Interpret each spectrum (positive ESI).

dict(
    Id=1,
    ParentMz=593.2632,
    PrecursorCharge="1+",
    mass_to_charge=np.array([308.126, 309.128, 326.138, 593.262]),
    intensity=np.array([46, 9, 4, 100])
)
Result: The ion is C34H38N2NaO6+. tR 431 s.
Peak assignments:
  593.262 C34H38N2NaO6+ (precursor)
  326.138 C19H20NO4+
  308.126 C17H19NNaO3+

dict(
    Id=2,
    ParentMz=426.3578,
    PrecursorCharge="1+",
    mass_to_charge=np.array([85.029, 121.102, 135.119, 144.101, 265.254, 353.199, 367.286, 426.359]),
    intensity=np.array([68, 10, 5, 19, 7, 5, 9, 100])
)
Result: [M+H]+ of CAR 18:1, C25H47NO4 (rule-based lipid annotation). The chain is known only by its carbons and double bonds. tR 454 s.
Peak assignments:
  426.359 C25H48NO4+ (precursor)
  265.254 C18H33O+
  144.101 C7H14NO2+
  121.102 C9H13+
  85.029 C4H5O2+

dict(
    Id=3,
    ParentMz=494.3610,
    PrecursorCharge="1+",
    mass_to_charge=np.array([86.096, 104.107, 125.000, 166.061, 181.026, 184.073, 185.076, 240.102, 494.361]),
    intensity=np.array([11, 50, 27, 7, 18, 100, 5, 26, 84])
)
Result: Likely formula C25H52NO6P ([M+H]+, ion C25H53NO6P+). tR 447 s.
Peak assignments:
  494.361 C25H53NO6P+ (precursor)
  184.073 C5H15NO4P+
  181.026 C5H10O5P+
  125.000 C2H6O4P+
  104.107 C5H14NO+
  86.096 C5H12N+

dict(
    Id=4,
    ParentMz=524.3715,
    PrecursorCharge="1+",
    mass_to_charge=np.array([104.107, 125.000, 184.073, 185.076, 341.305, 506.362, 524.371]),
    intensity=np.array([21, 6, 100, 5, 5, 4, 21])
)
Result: lysophosphatidylcholine; LPC 18:0; C26H54NO7P; [M+H]+. Branching and the place of the chain on the backbone are not determined. tR 460 s.
Peak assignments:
  524.371 C26H55NO7P+ (precursor)
  506.362 C26H53NO6P+
  341.305 C21H41O3+
  184.073 C5H15NO4P+
  125.000 C2H6O4P+
  104.107 C5H14NO+

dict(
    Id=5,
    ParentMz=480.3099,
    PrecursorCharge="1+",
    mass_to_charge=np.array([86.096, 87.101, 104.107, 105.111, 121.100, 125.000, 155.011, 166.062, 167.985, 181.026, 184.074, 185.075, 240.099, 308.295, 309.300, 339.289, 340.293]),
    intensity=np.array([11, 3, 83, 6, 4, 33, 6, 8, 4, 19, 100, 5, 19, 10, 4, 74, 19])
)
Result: The ion is C23H47NO7P+. tR 429 s.
Peak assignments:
  339.289 C21H39O3+
  308.295 C20H38NO+
  240.099 C8H19NO5P+
  184.074 C5H15NO4P+
  181.026 C5H10O5P+
  166.062 C5H13NO3P+
  155.011 C3H8O5P+
  125.000 C2H6O4P+
  121.100 C9H13+
  104.107 C5H14NO+
  86.096 C5H12N+

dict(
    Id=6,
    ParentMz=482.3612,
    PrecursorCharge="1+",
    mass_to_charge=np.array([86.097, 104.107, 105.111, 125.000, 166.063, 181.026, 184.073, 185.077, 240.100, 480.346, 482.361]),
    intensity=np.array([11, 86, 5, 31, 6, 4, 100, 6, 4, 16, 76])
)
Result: LPC O-16:0, C24H52NO6P, [M+H]+ (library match). tR 431 s.
Peak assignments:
  482.361 C24H53NO6P+ (precursor)
  184.073 C5H15NO4P+
  166.063 C5H13NO3P+
  125.000 C2H6O4P+
  104.107 C5H14NO+
  86.097 C5H12N+

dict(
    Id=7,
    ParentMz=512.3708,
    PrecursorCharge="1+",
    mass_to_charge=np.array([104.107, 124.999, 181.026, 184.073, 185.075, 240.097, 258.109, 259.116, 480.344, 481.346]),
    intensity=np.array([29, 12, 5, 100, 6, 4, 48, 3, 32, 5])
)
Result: Likely formula C25H54NO7P ([M+H]+, ion C25H55NO7P+). tR 430 s.
Candidates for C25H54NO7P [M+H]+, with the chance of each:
  23% 1-O-(2-methoxyhexadecyl)-glycerol-3-phosphocholine, CCCCCCCCCCCCCCC(COCC(O)COP(=O)([O-])OCC[N+](C)(C)C)OC
  13% CCCCCCCCCCCCCCCC(OC)OCC(O)COP(=O)([O-])OCC[N+](C)(C)C (in silico)
  64% something else
Peak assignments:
  480.344 C24H51NO6P+
  184.073 C5H15NO4P+
  181.026 C5H10O5P+
  124.999 C2H6O4P+
  104.107 C5H14NO+

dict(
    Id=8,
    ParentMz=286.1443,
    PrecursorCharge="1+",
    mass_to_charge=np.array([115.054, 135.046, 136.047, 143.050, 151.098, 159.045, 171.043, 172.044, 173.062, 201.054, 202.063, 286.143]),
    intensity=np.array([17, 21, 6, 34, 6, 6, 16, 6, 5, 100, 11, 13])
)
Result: [M+H]+ of Piperine (C17H19NO3); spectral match. O=C(C=CC=Cc1ccc2c(c1)OCO2)N1CCCCC1. tR 438 s.
Peak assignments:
  286.143 C17H20NO3+ (precursor)
  171.043 C11H7O2+
  159.045 C10H7O2+
  143.050 C10H7O+
  115.054 C9H7+

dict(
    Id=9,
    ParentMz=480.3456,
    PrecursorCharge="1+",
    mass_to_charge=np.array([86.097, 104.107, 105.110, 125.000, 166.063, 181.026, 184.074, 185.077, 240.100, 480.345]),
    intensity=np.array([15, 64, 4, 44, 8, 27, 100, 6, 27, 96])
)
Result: The ion is C24H51NO6P+. tR 432 s.
Peak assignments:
  480.345 C24H51NO6P+ (precursor)
  240.100 C8H19NO5P+
  184.074 C5H15NO4P+
  181.026 C5H10O5P+
  166.063 C5H13NO3P+
  125.000 C2H6O4P+
  104.107 C5H14NO+
  86.097 C5H12N+

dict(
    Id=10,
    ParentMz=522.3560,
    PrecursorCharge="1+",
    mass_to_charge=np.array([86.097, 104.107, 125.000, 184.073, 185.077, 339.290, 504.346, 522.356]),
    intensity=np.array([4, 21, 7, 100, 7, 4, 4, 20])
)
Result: lysophosphatidylcholine; LPC 18:1; C26H52NO7P; [M+H]+. Double-bond position and branching are not determined. tR 432 s.
Peak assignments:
  522.356 C26H53NO7P+ (precursor)
  504.346 C26H51NO6P+
  339.290 C21H39O3+
  184.073 C5H15NO4P+
  125.000 C2H6O4P+
  104.107 C5H14NO+

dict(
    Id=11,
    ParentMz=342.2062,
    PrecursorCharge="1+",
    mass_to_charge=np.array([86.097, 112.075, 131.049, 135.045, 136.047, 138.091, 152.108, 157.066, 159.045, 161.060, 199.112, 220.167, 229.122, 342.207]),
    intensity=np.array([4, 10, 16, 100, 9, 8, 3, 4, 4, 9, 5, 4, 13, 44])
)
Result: Pipernonaline, C21H27NO3, [M+H]+, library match (level 2). SMILES c12cc(C=CCCCCC=CC(=O)N3CCCCC3)ccc1OCO2. tR 429 s.
Peak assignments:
  342.207 C21H28NO3+ (precursor)
  229.122 C15H17O2+ (piece *C=CCCCCC=Cc1ccc2c(c1)OCO2)
  199.112 C14H15O+
  161.060 C10H9O2+ (piece *CC=Cc1ccc2c(c1)OCO2)
  159.045 C10H7O2+
  157.066 C11H9O+
  152.108 C9H14NO+ (piece *CC=CC(=O)N1CCCCC1)
  138.091 C8H12NO+ (piece *C=CC(=O)N1CCCCC1)
  135.045 C8H7O2+
  131.049 C9H7O+
  112.075 C6H10NO+ (piece *C(=O)N1CCCCC1)
  86.097 C5H12N+ (piece *N1CCCCC1)

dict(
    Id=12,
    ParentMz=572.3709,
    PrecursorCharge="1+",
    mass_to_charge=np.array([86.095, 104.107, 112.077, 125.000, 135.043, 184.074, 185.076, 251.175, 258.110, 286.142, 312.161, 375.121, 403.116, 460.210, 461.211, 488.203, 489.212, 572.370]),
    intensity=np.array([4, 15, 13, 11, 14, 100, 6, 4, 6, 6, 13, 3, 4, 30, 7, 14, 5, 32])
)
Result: LPC 22:4, C30H54NO7P, [M+H]+; lysophosphatidylcholine by its class-specific fragments. tR 439 s.
Peak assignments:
  572.370 C30H55NO7P+ (precursor)
  286.142 C10H25NO6P+
  258.110 C8H21NO6P+
  184.074 C5H15NO4P+
  135.043 C8H7O2+
  125.000 C2H6O4P+
  104.107 C5H14NO+

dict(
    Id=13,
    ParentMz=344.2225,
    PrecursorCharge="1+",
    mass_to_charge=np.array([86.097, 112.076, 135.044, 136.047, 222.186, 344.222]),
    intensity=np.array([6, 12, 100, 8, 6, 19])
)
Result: Neutral formula C21H29NO3 ([M+H]+); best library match Piperolein B, SMILES C(=O)(CCCCCCC=Cc1ccc2c(c1)OCO2)N1CCCCC1. tR 443 s.
Peak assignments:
  344.222 C21H30NO3+ (precursor)
  222.186 C14H24NO+ (piece *C=CCCCCCCC(=O)N1CCCCC1)
  135.044 C8H7O2+
  112.076 C6H10NO+ (piece *C(=O)N1CCCCC1)
  86.097 C5H12N+ (piece *N1CCCCC1)

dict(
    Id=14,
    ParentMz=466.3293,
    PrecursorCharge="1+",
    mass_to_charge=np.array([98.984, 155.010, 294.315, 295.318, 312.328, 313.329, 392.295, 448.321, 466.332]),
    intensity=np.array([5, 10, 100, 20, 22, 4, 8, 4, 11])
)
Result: Likely formula C23H48NO6P ([M+H]+, ion C23H49NO6P+). tR 466 s.
Candidates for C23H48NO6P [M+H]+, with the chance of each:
  9% CCCCCCCCC=CCCCCCCCCNCCOP(=O)(O)OCC(O)CO (in silico)
  91% something else
Peak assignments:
  466.332 C23H49NO6P+ (precursor)
  294.315 C20H40N+
  155.010 C3H8O5P+
  98.984 H4O4P+

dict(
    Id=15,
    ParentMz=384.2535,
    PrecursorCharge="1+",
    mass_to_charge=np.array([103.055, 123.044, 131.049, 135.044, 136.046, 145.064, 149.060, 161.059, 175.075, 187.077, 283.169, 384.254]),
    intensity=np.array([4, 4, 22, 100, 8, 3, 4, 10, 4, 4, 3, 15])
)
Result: Neutral formula C24H33NO3 ([M+H]+); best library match guineensine, SMILES CC(C)CNC(=O)C=CC=CCCCCCCC=Cc1ccc2c(c1)OCO2. Branching and double-bond position are not determined by this spectrum. tR 481 s.
Peak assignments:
  384.254 C24H34NO3+ (precursor)
  283.169 C19H23O2+
  175.075 C11H11O2+
  161.059 C10H9O2+
  149.060 C9H9O2+
  145.064 C10H9O+
  135.044 C8H7O2+
  131.049 C9H7O+
  123.044 C7H7O2+
  103.055 C8H7+

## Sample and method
Source given for the study: food metagenome
Instrument: maXis
Preparation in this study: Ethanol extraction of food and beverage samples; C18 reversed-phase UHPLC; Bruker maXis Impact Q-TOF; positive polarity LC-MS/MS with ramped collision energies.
Extract: ethanol
Material: food and beverage
Method: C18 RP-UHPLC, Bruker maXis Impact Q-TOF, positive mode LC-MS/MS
Title: Global Foodomics dataset 3500
